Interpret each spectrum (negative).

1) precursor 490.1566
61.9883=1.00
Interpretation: Precursor ion composition C20H28NO13-; no structure assigned. Collision energy 27.5.

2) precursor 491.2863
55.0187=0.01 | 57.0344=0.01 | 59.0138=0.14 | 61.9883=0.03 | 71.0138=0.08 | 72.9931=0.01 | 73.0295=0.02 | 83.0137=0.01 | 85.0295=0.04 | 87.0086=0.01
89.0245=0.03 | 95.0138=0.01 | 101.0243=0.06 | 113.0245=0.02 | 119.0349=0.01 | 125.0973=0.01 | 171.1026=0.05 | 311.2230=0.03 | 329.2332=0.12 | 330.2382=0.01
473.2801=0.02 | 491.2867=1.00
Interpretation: The ion is C24H43O10-. Confidence 1.00. Collision energy 27.5.
Peak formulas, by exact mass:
- 491.2867 precursor
- 329.2332 C18H33O5-
- 311.2230 C18H31O4-
- 171.1026 C9H15O3-
- 125.0973 C8H13O-
- 119.0349 C4H7O4-
- 113.0245 C5H5O3-
- 101.0243 C4H5O3-
- 95.0138 C5H3O2-
- 89.0245 C3H5O3-
- 87.0086 C3H3O3-
- 85.0295 C4H5O2-
- 83.0137 C4H3O2-
- 73.0295 C3H5O2-
- 72.9931 C2HO3-
- 71.0138 C3H3O2-
- 59.0138 C2H3O2-
- 57.0344 C3H5O-
- 55.0187 C3H3O-

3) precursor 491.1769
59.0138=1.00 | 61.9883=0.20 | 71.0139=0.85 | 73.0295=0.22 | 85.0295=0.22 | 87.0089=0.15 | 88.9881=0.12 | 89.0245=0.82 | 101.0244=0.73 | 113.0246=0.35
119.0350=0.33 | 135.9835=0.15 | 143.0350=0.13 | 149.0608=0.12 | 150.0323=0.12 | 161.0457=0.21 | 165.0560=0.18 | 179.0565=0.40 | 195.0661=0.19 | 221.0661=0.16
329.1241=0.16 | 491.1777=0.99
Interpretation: The ion is C21H31O13-. Confidence 1.00. Collision energy 27.5.
Peak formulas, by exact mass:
- 491.1777 precursor
- 329.1241 C15H21O8-
- 195.0661 C10H11O4-
- 179.0565 C6H11O6-
- 165.0560 C9H9O3-
- 161.0457 C6H9O5-
- 150.0323 C8H6O3-•
- 149.0608 C9H9O2-
- 143.0350 C6H7O4-
- 119.0350 C4H7O4-
- 113.0246 C5H5O3-
- 101.0244 C4H5O3-
- 89.0245 C3H5O3-
- 88.9881 C2HO4-
- 87.0089 C3H3O3-
- 85.0295 C4H5O2-
- 73.0295 C3H5O2-
- 71.0139 C3H3O2-
- 59.0138 C2H3O2-

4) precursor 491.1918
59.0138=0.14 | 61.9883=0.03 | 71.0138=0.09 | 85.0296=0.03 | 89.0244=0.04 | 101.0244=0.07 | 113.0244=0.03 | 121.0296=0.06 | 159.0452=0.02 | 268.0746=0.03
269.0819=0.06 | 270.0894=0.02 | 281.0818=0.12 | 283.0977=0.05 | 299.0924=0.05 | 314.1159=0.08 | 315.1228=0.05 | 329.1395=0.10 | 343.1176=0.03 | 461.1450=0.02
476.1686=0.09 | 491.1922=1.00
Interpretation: Level 3: related to the [M-H]- ion of Isolariciresinol 9'-O-glucoside, COc1cc(C2c3cc(O)c(OC)cc3CC(CO)C2COC2OC(CO)C(O)C(O)C2O)ccc1O, with -CH2O (-30.0106 Da). Ion C25H31O10-, neutral C25H32O10. Treat the relationship as a lead only. Collision energy 27.5.
Peak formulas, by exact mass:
- 491.1922 precursor
- 329.1395 C19H21O5-
- 314.1159 C18H18O5-•
- 299.0924 C17H15O5-
- 283.0977 C17H15O4-
- 281.0818 C17H13O4-
- 269.0819 C16H13O4-
- 268.0746 C16H12O4-•
- 159.0452 C10H7O2-
- 113.0244 C5H5O3-
- 101.0244 C4H5O3-
- 89.0244 C3H5O3-
- 85.0296 C4H5O2-
- 71.0138 C3H3O2-
- 59.0138 C2H3O2-

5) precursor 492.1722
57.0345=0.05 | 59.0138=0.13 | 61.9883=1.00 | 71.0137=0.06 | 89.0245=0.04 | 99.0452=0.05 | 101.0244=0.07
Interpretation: Precursor ion composition C20H30NO13-; no structure assigned. Collision energy 27.5.
Peak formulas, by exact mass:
- 101.0244 C4H5O3-
- 99.0452 C5H7O2-
- 89.0245 C3H5O3-
- 71.0137 C3H3O2-
- 59.0138 C2H3O2-
- 57.0345 C3H5O-

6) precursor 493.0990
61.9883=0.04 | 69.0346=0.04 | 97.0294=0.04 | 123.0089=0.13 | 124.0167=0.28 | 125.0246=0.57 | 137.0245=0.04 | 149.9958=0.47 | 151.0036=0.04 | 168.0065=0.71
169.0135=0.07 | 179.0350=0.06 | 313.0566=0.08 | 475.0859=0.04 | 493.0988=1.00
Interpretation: Ion C22H21O13-, likely [M-H]- of C22H22O13; structure open. Confidence 0.92. Collision energy 27.5.
Peak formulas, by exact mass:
- 493.0988 precursor
- 313.0566 C13H13O9-
- 179.0350 C9H7O4-
- 168.0065 C7H4O5-•
- 137.0245 C7H5O3-
- 125.0246 C6H5O3-
- 124.0167 C6H4O3-•
- 97.0294 C5H5O2-
- 69.0346 C4H5O-

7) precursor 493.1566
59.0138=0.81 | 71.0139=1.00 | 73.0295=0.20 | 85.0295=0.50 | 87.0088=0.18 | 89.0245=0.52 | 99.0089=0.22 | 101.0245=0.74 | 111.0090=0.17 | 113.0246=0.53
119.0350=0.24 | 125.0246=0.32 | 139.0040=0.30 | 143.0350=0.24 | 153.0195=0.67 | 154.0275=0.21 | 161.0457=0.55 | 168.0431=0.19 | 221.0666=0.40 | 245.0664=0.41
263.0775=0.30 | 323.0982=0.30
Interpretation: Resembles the [M-H]- spectrum of Orcinol gentiobioside (Cc1cc(O)cc(OC2OC(COC3OC(CO)C(O)C(O)C3O)C(O)C(O)C2O)c1, m/z 447.1508); the precursor differs by +CH2O2. Formula C20H30O14, [M-H]-. The scaffold is a hypothesis. Collision energy 27.5.
Peak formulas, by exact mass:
- 323.0982 C12H19O10-
- 263.0775 C10H15O8-
- 245.0664 C10H13O7-
- 221.0666 C8H13O7-
- 161.0457 C6H9O5-
- 143.0350 C6H7O4-
- 125.0246 C6H5O3-
- 119.0350 C4H7O4-
- 113.0246 C5H5O3-
- 101.0245 C4H5O3-
- 99.0089 C4H3O3-
- 89.0245 C3H5O3-
- 87.0088 C3H3O3-
- 85.0295 C4H5O2-
- 73.0295 C3H5O2-
- 71.0139 C3H3O2-
- 59.0138 C2H3O2-

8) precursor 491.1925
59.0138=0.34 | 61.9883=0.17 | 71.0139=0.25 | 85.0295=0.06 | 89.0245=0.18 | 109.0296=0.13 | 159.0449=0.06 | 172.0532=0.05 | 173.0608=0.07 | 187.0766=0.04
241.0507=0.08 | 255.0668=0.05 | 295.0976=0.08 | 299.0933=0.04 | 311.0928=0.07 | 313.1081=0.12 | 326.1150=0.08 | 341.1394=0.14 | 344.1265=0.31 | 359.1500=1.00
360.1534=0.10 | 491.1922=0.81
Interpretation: The ion is C25H31O10-. Likely class: Lignan glycosides. Confidence 1.00. Collision energy 27.5.
Peak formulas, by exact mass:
- 491.1922 precursor
- 359.1500 C20H23O6-
- 344.1265 C19H20O6-•
- 341.1394 C20H21O5-
- 313.1081 C18H17O5-
- 311.0928 C18H15O5-
- 299.0933 C17H15O5-
- 295.0976 C18H15O4-
- 255.0668 C15H11O4-
- 241.0507 C14H9O4-
- 187.0766 C12H11O2-
- 173.0608 C11H9O2-
- 159.0449 C10H7O2-
- 109.0296 C6H5O2-
- 89.0245 C3H5O3-
- 85.0295 C4H5O2-
- 71.0139 C3H3O2-
- 59.0138 C2H3O2-

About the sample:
Organism listed for the study: Laurus nobilis
MS platform: Q Exactive
Dataset: Reference metabolome of Laurus nobilis, several tissues, redundant spectra removed
